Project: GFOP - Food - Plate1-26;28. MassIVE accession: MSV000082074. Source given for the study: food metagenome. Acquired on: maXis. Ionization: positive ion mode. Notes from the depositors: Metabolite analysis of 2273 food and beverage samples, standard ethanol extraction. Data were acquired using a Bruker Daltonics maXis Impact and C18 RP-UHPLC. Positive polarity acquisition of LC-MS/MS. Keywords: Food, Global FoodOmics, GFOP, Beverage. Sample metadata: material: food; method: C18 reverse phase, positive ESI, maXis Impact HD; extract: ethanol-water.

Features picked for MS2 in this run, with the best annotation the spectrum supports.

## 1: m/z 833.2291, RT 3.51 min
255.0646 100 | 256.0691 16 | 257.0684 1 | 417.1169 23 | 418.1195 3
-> The ion is C42H41O18+. Estimated probability 0.96.
Peak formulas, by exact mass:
m/z 255.0646 C15H11O4+
m/z 417.1169 C21H21O9+
Chance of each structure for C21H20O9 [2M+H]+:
Daidzin, O=c1c(-c2ccc(O)cc2)coc2cc(OC3OC(CO)C(O)C(O)C3O)ccc12: 30%
O=c1cc(-c2ccccc2)oc2cc(OC3OC(CO)C(O)C(O)C3O)cc(O)c12: 11%
Toringin, O=c1cc(-c2ccccc2)oc2cc(O)cc(OC3OC(CO)C(O)C(O)C3O)c12: 3%
O=c1cc(-c2ccc(OC3OC(CO)C(O)C(O)C3O)c(O)c2)oc2ccccc12: 3%
other: 53%

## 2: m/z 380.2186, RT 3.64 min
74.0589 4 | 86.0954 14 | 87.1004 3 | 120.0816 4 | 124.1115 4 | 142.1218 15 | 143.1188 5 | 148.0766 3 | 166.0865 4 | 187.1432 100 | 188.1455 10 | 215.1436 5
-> Likely formula C19H29N3O5 ([M+H]+, ion C19H30N3O5+). Class: Polypeptides. Estimated probability 0.98.
Peak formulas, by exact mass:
m/z 86.0954 C5H12N+
m/z 124.1115 C8H14N+
m/z 142.1218 C8H16NO+
m/z 187.1432 C9H19N2O2+
m/z 215.1436 C15H19O+
Chance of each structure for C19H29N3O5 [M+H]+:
Thr-Ile-Phe, CCC(C)C(NC(=O)C(N)C(C)O)C(=O)NC(Cc1ccccc1)C(=O)O: 44%
Thr-Leu-Phe, CC(C)CC(NC(=O)C(N)C(C)O)C(=O)NC(Cc1ccccc1)C(=O)O: 7%
other: 49%

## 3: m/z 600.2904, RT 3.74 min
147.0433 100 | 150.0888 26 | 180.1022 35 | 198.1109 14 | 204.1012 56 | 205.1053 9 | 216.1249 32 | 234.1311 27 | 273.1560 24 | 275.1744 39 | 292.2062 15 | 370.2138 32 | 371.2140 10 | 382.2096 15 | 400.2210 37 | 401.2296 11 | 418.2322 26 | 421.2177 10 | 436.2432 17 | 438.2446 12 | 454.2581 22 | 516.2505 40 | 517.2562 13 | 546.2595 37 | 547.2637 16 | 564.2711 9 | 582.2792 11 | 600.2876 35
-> Likely formula C31H41N3O9 ([M+H]+, ion C31H42N3O9+). Estimated probability 0.91.
Peak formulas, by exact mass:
m/z 147.0433 C9H7O2+
m/z 180.1022 C10H14NO2+
m/z 198.1109 C10H16NO3+
m/z 204.1012 C12H14NO2+
m/z 216.1249 C13H16N2O+•
m/z 275.1744 C16H23N2O2+
m/z 292.2062 C21H26N+
m/z 382.2096 C22H28N3O3+
m/z 400.2210 C22H30N3O4+
m/z 418.2322 C22H32N3O5+
m/z 436.2432 C22H34N3O6+
m/z 454.2581 C27H36NO5+
m/z 516.2505 C30H34N3O5+ (loss of CH8O4)
m/z 546.2595 C31H36N3O6+ (loss of 3 H2O)
m/z 564.2711 C31H38N3O7+ (loss of 2 H2O)
m/z 582.2792 C31H40N3O8+ (loss of H2O)
m/z 600.2876 precursor
Chance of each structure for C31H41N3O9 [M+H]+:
O=C(C=Cc1ccc(O)cc1)NCCCN(CCCCNCC(=O)C(O)C(O)C(O)CO)C(=O)C=Cc1ccc(O)cc1 (in silico): 13%
other: 87%

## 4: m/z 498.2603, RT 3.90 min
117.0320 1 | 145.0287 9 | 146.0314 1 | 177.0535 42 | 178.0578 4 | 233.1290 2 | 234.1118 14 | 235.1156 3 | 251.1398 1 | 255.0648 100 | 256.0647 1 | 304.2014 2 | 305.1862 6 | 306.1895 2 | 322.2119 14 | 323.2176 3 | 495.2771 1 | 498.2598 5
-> Likely formula C27H35N3O6 ([M+H]+, ion C27H36N3O6+). Estimated probability 0.98.
Peak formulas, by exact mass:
m/z 145.0287 C9H5O2+
m/z 177.0535 C10H9O3+
m/z 234.1118 C13H16NO3+
m/z 255.0648 C15H11O4+
m/z 305.1862 C17H25N2O3+
m/z 322.2119 C17H28N3O3+
m/z 498.2598 precursor
Chance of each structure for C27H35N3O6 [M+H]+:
Di-feruloyl-spermidine, COc1cc(C=CC(=O)NCCCCNCCCNC(=O)C=Cc2ccc(O)c(OC)c2)ccc1O: 18%
COc1cc(C=CC(=O)NCCCN(CCCCN)C(=O)C=Cc2ccc(O)c(OC)c2)ccc1O: 12%
COc1cc(C=CC(=O)NCCCCN(CCCN)C(=O)C=Cc2ccc(O)c(OC)c2)ccc1O: 5%
other: 65%

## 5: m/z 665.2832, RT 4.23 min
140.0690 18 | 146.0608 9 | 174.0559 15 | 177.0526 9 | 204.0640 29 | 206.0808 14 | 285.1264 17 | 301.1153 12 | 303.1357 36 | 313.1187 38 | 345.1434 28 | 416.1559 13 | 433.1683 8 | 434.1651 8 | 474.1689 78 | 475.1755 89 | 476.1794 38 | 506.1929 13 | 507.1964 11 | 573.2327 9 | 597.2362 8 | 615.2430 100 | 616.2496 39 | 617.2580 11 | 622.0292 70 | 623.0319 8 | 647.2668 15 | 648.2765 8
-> Likely formula C34H40N4O10 ([M+H]+, ion C34H41N4O10+). Estimated probability 0.92.
Peak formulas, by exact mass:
m/z 140.0690 C5H8N4O+•
m/z 204.0640 C11H10NO3+
m/z 206.0808 C11H12NO3+
m/z 313.1187 C17H17N2O4+
m/z 345.1434 C18H21N2O5+
m/z 416.1559 C18H26NO10+
m/z 433.1683 C20H25N4O7+
m/z 474.1689 C31H24NO4+
m/z 475.1755 C28H27O7+
m/z 573.2327 C31H33N4O7+ (loss of C3H8O3)
m/z 597.2362 C33H33N4O7+ (loss of CH8O3)
m/z 615.2430 C33H35N4O8+ (loss of CH6O2)
m/z 616.2496 C33H36N4O8+•
m/z 617.2580 C33H37N4O8+ (loss of CH4O2)
m/z 647.2668 C34H39N4O9+ (loss of H2O)

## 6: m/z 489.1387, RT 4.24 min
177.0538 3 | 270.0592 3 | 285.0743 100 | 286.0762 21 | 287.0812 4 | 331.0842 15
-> Likely formula C24H24O11 ([M+H]+, ion C24H25O11+). Estimated probability 0.95.
Peak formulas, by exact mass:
m/z 285.0743 C16H13O5+
Chance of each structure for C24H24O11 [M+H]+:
Acetylglycitin, COc1cc2c(=O)c(-c3ccc(O)cc3)coc2cc1OC1OC(COC(C)=O)C(O)C(O)C1O: 9%
COc1ccc(-c2cc(=O)c3c(O)cc(OC4OC(COC(C)=O)C(O)C(O)C4O)cc3o2)cc1: 5%
other: 86%

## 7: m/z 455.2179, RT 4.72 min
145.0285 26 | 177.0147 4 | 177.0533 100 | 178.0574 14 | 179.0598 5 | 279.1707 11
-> Likely formula C25H30N2O6 ([M+H]+, ion C25H31N2O6+). Estimated probability 0.99.
Peak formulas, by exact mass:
m/z 145.0285 C9H5O2+
m/z 177.0533 C10H9O3+
m/z 279.1707 C15H23N2O3+
Chance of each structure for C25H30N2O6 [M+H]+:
COc1cc(C=CC(=O)NCCCCCNC(=O)C=Cc2ccc(O)c(OC)c2)ccc1O (in silico): 21%
other: 79%

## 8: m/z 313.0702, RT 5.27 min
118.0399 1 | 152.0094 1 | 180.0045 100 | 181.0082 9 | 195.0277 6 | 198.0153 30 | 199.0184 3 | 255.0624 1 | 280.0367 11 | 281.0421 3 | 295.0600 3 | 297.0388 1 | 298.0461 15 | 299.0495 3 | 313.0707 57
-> Likely formula C17H12O6 ([M+H]+, ion C17H13O6+). Estimated probability 1.00.
Peak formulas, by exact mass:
m/z 195.0277 C9H7O5+
m/z 198.0153 C8H6O6+•
m/z 298.0461 C16H10O6+•
m/z 313.0707 precursor
Chance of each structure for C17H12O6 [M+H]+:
Betavulgarin, COc1c2c(cc3occ(-c4ccccc4O)c(=O)c13)OCO2: 49%
other: 51%

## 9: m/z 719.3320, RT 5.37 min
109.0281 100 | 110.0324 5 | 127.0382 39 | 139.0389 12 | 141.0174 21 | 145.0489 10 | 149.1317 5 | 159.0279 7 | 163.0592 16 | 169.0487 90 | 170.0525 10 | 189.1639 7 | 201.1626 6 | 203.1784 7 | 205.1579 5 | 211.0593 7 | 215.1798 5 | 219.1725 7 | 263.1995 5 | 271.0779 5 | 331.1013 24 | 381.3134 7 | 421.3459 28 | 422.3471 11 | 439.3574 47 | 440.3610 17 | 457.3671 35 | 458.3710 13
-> Not annotated.

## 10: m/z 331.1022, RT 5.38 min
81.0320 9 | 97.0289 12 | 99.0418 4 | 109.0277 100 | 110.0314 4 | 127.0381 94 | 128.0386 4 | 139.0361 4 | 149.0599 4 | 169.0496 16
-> The ion is C14H19O9+. Estimated probability 1.00.
Peak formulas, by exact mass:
m/z 97.0289 C5H5O2+
m/z 109.0277 C6H5O2+
m/z 127.0381 C6H7O3+
m/z 149.0599 C9H9O2+
m/z 169.0496 C8H9O4+
Chance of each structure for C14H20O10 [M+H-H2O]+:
CC(=O)OCC1OC(O)C(OC(C)=O)C(OC(C)=O)C1OC(C)=O: 18%
other: 82%

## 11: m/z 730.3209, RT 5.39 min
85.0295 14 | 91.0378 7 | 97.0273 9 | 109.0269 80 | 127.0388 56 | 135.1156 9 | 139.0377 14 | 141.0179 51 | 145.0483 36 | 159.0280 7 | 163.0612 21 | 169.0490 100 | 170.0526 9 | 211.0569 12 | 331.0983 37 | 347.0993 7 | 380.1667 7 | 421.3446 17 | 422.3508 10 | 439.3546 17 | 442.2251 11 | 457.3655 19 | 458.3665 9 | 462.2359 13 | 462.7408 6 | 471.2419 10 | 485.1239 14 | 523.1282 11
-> Not annotated.

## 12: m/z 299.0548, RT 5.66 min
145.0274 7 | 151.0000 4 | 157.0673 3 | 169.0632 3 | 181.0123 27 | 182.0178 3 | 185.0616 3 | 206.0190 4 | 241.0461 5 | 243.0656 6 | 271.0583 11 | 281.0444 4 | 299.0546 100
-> Likely formula C16H10O6 ([M+H]+, ion C16H11O6+). Estimated probability 0.95.
Peak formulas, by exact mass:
m/z 145.0274 C9H5O2+
m/z 169.0632 C12H9O+
m/z 181.0123 C8H5O5+
m/z 206.0190 C10H6O5+•
m/z 243.0656 C14H11O4+ (loss of C2O2)
m/z 271.0583 C15H11O5+ (loss of CO)
m/z 281.0444 C16H9O5+ (loss of H2O)
m/z 299.0546 precursor
Chance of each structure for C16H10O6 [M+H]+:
Irisone B, O=c1c(-c2ccccc2O)coc2cc3c(c(O)c12)OCO3: 13%
other: 87%

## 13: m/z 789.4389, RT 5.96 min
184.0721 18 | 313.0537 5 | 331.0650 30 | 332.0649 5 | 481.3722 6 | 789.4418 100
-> Not annotated.

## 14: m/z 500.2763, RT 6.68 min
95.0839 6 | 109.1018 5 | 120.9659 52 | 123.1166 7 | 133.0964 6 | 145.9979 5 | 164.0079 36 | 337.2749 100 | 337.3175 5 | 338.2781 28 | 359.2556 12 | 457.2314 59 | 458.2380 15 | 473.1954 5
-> [M+Na]+ of LPE 18:2, C23H44NO7P. Estimated probability 0.92.
Peak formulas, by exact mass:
m/z 109.1018 C8H13+
m/z 123.1166 C9H15+
m/z 145.9979 C2H6NNaO3P+
m/z 164.0079 C2H8NNaO4P+
m/z 337.2749 C21H37O3+
m/z 359.2556 C21H36NaO3+
m/z 457.2314 C21H39NaO7P+ (loss of C2H5N)

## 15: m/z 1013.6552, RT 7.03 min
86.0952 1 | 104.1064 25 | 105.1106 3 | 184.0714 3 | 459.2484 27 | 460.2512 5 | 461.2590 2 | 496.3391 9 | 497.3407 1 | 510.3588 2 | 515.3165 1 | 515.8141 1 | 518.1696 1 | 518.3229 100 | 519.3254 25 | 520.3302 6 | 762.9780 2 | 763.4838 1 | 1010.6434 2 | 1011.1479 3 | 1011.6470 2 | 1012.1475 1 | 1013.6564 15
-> The ion is C48H100N2NaO14P2+. Estimated probability 0.99.
Peak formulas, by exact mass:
m/z 104.1064 C5H14NO+
m/z 1013.6564 precursor

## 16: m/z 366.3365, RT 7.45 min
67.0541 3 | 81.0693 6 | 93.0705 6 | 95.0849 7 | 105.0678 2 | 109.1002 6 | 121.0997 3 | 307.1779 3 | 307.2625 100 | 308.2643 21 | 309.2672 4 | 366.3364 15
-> Likely formula C23H44NO2 ([M]+, ion C23H44NO2+). Estimated probability 0.90.
Peak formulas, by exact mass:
m/z 81.0693 C6H9+
m/z 93.0705 C7H9+
m/z 95.0849 C7H11+
m/z 109.1002 C8H13+
m/z 307.2625 C20H35O2+ (loss of C3H9N)
m/z 366.3364 precursor

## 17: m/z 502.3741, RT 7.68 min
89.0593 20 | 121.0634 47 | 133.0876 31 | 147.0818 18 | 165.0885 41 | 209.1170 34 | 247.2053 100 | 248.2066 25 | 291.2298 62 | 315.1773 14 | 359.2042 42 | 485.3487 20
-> The ion is C27H52NO7+. Estimated probability 1.00.
Peak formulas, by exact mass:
m/z 121.0634 C8H9O+
m/z 209.1170 C12H17O3+
m/z 247.2053 C17H27O+
m/z 315.1773 C16H27O6+
m/z 359.2042 C18H31O7+
m/z 485.3487 C27H49O7+ (loss of NH3)

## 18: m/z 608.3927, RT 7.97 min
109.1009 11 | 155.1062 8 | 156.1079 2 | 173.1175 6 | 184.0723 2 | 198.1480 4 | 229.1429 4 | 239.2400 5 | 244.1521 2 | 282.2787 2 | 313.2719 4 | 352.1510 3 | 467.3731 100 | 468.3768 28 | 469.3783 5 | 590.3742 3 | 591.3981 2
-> The ion is C30H59NO9P+. Class: Glycerophospholipids. Estimated probability 1.00.
Peak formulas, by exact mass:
m/z 109.1009 C8H13+
m/z 155.1062 C9H15O2+
m/z 173.1175 C9H17O3+
m/z 467.3731 C28H51O5+

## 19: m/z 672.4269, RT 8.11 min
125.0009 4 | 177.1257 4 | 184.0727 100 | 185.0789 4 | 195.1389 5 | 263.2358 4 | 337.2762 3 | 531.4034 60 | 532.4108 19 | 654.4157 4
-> The ion is C35H63NO9P+. Estimated probability 0.96.
Peak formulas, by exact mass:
m/z 177.1257 C12H17O+
m/z 184.0727 C5H15NO4P+
m/z 263.2358 C18H31O+
m/z 531.4034 C33H55O5+
m/z 532.4108 C29H59NO5P+

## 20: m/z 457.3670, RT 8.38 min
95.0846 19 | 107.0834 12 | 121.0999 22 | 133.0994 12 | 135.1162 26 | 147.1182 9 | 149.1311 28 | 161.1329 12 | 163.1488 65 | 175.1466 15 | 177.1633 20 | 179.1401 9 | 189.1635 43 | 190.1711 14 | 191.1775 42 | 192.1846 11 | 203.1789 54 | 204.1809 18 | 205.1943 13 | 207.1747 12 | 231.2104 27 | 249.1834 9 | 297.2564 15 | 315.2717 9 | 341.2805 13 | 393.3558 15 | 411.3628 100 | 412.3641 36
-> Likely formula C30H48O3 ([M+H]+, ion C30H49O3+). Estimated probability 0.94.
Peak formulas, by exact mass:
m/z 95.0846 C7H11+
m/z 121.0999 C9H13+
m/z 135.1162 C10H15+
m/z 149.1311 C11H17+
m/z 161.1329 C12H17+
m/z 163.1488 C12H19+
m/z 175.1466 C13H19+
m/z 177.1633 C13H21+
m/z 189.1635 C14H21+
m/z 190.1711 C14H22+•
m/z 191.1775 C14H23+
m/z 203.1789 C15H23+
m/z 205.1943 C15H25+
m/z 207.1747 C14H23O+
m/z 231.2104 C17H27+
m/z 249.1834 C16H25O2+
m/z 297.2564 C22H33+
m/z 341.2805 C24H37O+
m/z 411.3628 C29H47O+ (loss of CH2O2)
Chance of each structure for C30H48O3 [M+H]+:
Oleanolic acid, CC1(C)CCC2(C(=O)O)CCC3(C)C(=CCC4C5(C)CCC(O)C(C)(C)C5CCC43C)C2C1: 30%
Ursolic acid, CC1CCC2(C(=O)O)CCC3(C)C(=CCC4C5(C)CCC(O)C(C)(C)C5CCC43C)C2C1C: 15%
CC(C)=C1CCC2(C(=O)O)CCC3(C)C(CCC4C5(C)CCC(O)C(C)(C)C5CCC43C)C12: 8%
28-oxoallobetulin, CC1(C)CCC23CCC4(C)C(CCC5C6(C)CCC(O)C(C)(C)C6CCC54C)C2C1OC3=O: 4%
Maprounic acid, CC1(C)CCC2(C(=O)O)CC=C3C(C)(CCC4C3(C)CCC3C(C)(C)C(O)CCC43C)C2C1: 3%
other: 40%
